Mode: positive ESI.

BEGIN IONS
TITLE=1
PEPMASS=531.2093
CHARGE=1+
70.066 16 C4H8N+
72.081 21 C4H10N+
84.045 10 C4H6NO+
84.081 3
86.097 59 C5H12N+
101.071 3
102.055 9 C4H8NO2+
128.107 3
129.103 3
130.051 7 C5H8NO3+
136.076 100 C8H10NO+
143.119 3
147.077 19 C5H11N2O3+
155.082 3
157.098 2
171.113 2
173.093 7 C7H13N2O3+
173.129 4
182.082 12 C9H12NO3+
183.113 2
187.108 3
193.098 3
201.087 19 C8H13N2O4+
201.125 4
202.088 10
215.140 3
218.115 13 C8H16N3O4+
229.156 3
239.104 4
243.135 3
265.119 34 C13H17N2O4+
286.177 2
293.114 20 C14H17N2O5+
296.198 9 C15H26N3O3+
314.208 3
504.070 2
END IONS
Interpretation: C25H31N4O9+; most likely C25H30N4O9 as [M+H]+. No structure assigned. Confidence 0.98. It comes off at 1.7 min.
Ranked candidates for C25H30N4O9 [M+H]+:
- NC(Cc1ccc(O)cc1)C(=O)NC(CCC(=O)O)C(=O)NCC(=O)NC(Cc1ccc(O)cc1)C(=O)O (in silico) (21%)
- not listed (79%)

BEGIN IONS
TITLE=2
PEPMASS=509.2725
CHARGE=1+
70.066 55 C4H8N+
72.081 7 C4H10N+
76.004 4 CH2NO3+
81.875 4
84.045 8 C4H6NO+
84.081 5 C5H10N+
86.097 22 C5H12N+
102.055 6 C4H8NO2+
113.071 4 C5H9N2O+
124.087 65 C6H10N3+
166.028 5
170.093 100 C7H12N3O2+
183.150 17 C10H19N2O+
211.145 8 C11H19N2O2+
263.113 22
281.124 11 C12H17N4O4+
299.135 22 C12H19N4O5+
322.985 5
473.581 4
479.939 5
509.273 33 C23H37N6O7+ precursor
END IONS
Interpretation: C23H37N6O7+; most likely C23H36N6O7 as [M+H]+. No structure assigned. Confidence 0.93. It comes off at 1.7 min.
Ranked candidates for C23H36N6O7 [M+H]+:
- CCC(C)C(NC(=O)C1CCCN1)C(=O)NC(CCC(=O)O)C(=O)NC(Cc1cn(C)cn1)C(=O)O (in silico) (16%)
- CC(C)CC(NC(=O)C1CCCN1)C(=O)NC(CCC(=O)O)C(=O)NC(Cc1cn(C)cn1)C(=O)O (in silico) (5%)
- not listed (79%)

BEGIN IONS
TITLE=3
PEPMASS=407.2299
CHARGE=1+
52.077 3
63.044 4
70.066 41 C4H8N+
72.081 17 C4H10N+
74.061 5 C3H8NO+
84.045 8 C4H6NO+
84.081 39 C5H10N+
86.097 49 C5H12N+
102.055 6 C4H8NO2+
110.071 33 C5H8N3+
119.049 5 C8H7O+
120.081 100 C8H10N+
129.102 44 C6H13N2O+
130.050 6 C5H8NO3+
130.087 27 C6H12NO2+
136.076 25 C8H10NO+
147.076 17 C5H11N2O3+
147.113 35 C6H15N2O2+
233.166 6 C14H21N2O+
235.282 5
294.181 8 C15H24N3O3+
295.206 5
348.904 5
407.233 18 C20H31N4O5+ precursor
END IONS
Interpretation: C20H31N4O5+; most likely C20H30N4O5 as [M+H]+. No structure assigned. Confidence 0.92. It comes off at 1.6 min.
Ranked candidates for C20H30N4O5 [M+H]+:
- CC(=O)NC(C)C(=O)NC(Cc1ccccc1)C(=O)NC(CCCCN)C(=O)O (in silico) (18%)
- NCCCCC(NC(=O)C(Cc1ccccc1)NC(=O)C1CC(O)CN1)C(=O)O (in silico) (3%)
- not listed (79%)

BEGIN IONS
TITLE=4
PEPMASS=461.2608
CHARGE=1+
60.045 3
70.066 21 C4H8N+
72.081 37 C4H10N+
74.061 9 C3H8NO+
84.045 10 C4H6NO+
84.081 8 C5H10N+
86.097 100 C5H12N+
87.100 4
102.055 10 C4H8NO2+
110.071 3
113.071 9 C5H9N2O+
118.087 8 C5H12NO2+
129.066 3
129.103 10 C6H13N2O+
130.086 3
141.103 3
142.123 5 C8H16NO+
169.097 3
173.129 3
183.113 24 C9H15N2O2+
186.124 3
187.109 3
187.145 18 C9H19N2O2+
197.129 22 C10H17N2O2+
199.181 2
201.124 3
203.103 14 C8H15N2O4+
213.088 3
215.139 14 C10H19N2O3+
219.134 2
229.119 51 C10H17N2O4+
231.098 15 C9H15N2O5+
242.150 9 C11H20N3O3+
247.130 10 C10H19N2O5+
326.171 5 C15H24N3O5+
348.175 3
END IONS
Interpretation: C20H37N4O8+; most likely C20H36N4O8 as [M+H]+. No structure assigned. Confidence 0.95. It comes off at 1.8 min.

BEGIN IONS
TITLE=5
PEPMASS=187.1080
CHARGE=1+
55.935 4
56.050 3
60.045 25 C2H6NO+
70.066 100 C4H8N+
72.081 87 C4H10N+
73.040 3
73.085 3
84.045 24 C4H6NO+
84.081 3
86.097 19 C5H12N+
87.056 23 C3H7N2O+
87.100 4
88.022 4
90.948 3
101.071 13 C4H9N2O+ (loss of C4H6O2)
102.055 4
105.935 4
114.091 28 C6H12NO+ (loss of C2H3NO2)
118.065 10
124.039 3
126.055 3
127.087 11 C6H11N2O+ (loss of C2H4O2)
128.951 3
141.066 4
141.103 4
142.086 4 C7H12NO2+ (loss of CH3NO)
142.123 5
146.061 33
159.113 58 C7H15N2O2+ (loss of CO)
163.941 5
164.985 14
170.060 11
181.951 4
187.109 21 C8H15N2O3+ precursor
END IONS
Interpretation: Ion formula C8H15N2O3+; adduct and structure open. Confidence 0.98. It comes off at 1.8 min.
Ranked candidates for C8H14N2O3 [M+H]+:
- 3-(hydroxymethyl)-6-propan-2-ylpiperazine-2,5-dione, CC(C)C1NC(=O)C(CO)NC1=O (26%)
- not listed (74%)

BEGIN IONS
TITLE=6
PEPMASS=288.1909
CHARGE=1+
60.045 8 C2H6NO+
60.056 4
70.066 19 C4H8N+
72.081 30 C4H10N+
75.056 14 C2H7N2O+
84.045 3
84.081 17 C5H10N+
86.097 100 C5H12N+
87.100 2
88.039 3
110.071 7 C5H8N3+
112.087 2
116.071 3
118.087 6 C5H12NO2+
120.082 10 C8H10N+
129.103 45 C6H13N2O+
130.087 6 C6H12NO2+
132.102 6 C6H14NO2+
143.118 99 C7H15N2O+
147.113 11 C6H15N2O2+
156.077 3
156.113 7 C7H14N3O+
157.098 8 C7H13N2O2+
157.109 2
157.134 6 C8H17N2O+
158.093 6 C6H12N3O2+
171.113 21 C8H15N2O2+
173.129 9 C8H17N2O2+
175.120 27
216.015 2
217.994 2
244.009 5
260.003 3
262.020 7
271.177 3
END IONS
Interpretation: C13H26N3O4+; most likely C13H25N3O4 as [M+H]+. No structure assigned. Confidence 0.94. It comes off at 1.8 min.
Ranked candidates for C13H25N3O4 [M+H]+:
- Gly-Ile-Val, CCC(C)C(NC(=O)CN)C(=O)NC(C(=O)O)C(C)C (30%)
- Gly-Leu-Val, CC(C)CC(NC(=O)CN)C(=O)NC(C(=O)O)C(C)C (8%)
- not listed (62%)

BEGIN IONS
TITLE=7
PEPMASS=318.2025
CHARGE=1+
60.045 6 C2H6NO+
70.065 5 C4H8N+
72.081 11 C4H10N+
84.081 5 C5H10N+
86.097 40 C5H12N+
87.055 6 C3H7N2O+
110.072 3
118.086 3
120.081 3
128.107 8 C7H14NO+
129.103 4
130.087 2
136.076 2
143.118 3
172.153 2
173.129 100 C8H17N2O2+
174.132 4
201.124 18 C9H17N2O3+
END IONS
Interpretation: C14H28N3O5+; most likely C14H27N3O5 as [M+H]+. No structure assigned. Likely class: Carboxylic acids and derivatives. Confidence 0.99. It comes off at 1.8 min.
Ranked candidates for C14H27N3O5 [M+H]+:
- Ser-Ile-Val, CCC(C)C(NC(=O)C(N)CO)C(=O)NC(C(=O)O)C(C)C (35%)
- Ser-Leu-Val, CC(C)CC(NC(=O)C(N)CO)C(=O)NC(C(=O)O)C(C)C (11%)
- not listed (54%)

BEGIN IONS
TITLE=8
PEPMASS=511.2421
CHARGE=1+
54.891 5
70.065 26 C4H8N+
72.081 10 C4H10N+
74.060 13 C3H8NO+
84.045 10 C4H6NO+
86.097 100 C5H12N+
110.072 5 C5H8N3+
124.087 7 C6H10N3+
129.138 8 C7H17N2+
136.076 24 C8H10NO+
142.123 11 C8H16NO+
170.093 14 C7H12N3O2+
182.081 37 C9H12NO3+
187.145 20 C9H19N2O2+
215.140 13 C10H19N2O3+
217.083 7
218.916 5
223.155 8
251.103 11 C12H15N2O4+
275.149 6 C13H23O6+
297.108 13 C13H17N2O6+
END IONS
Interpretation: C23H35N4O9+; most likely C23H34N4O9 as [M+H]+. No structure assigned. Confidence 0.96. It comes off at 1.7 min.
Ranked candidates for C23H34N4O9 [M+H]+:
- CC(C)CC(N)C(=O)NC(C(=O)NC(CC(=O)O)C(=O)NC(Cc1ccc(O)cc1)C(=O)O)C(C)O (in silico) (14%)
- CCC(C)C(N)C(=O)NC(C(=O)NC(CC(=O)O)C(=O)NC(Cc1ccc(O)cc1)C(=O)O)C(C)O (in silico) (5%)
- not listed (81%)

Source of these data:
Sample origin: Mus musculus
Mass spectrometer: Q Exactive
Study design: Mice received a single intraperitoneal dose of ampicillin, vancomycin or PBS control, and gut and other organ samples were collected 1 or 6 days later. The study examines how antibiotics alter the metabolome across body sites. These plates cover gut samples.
Extract: methanol-water (1:1)
Method: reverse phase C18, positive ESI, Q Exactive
Project: ABX 3D Mouse Plates 1-16
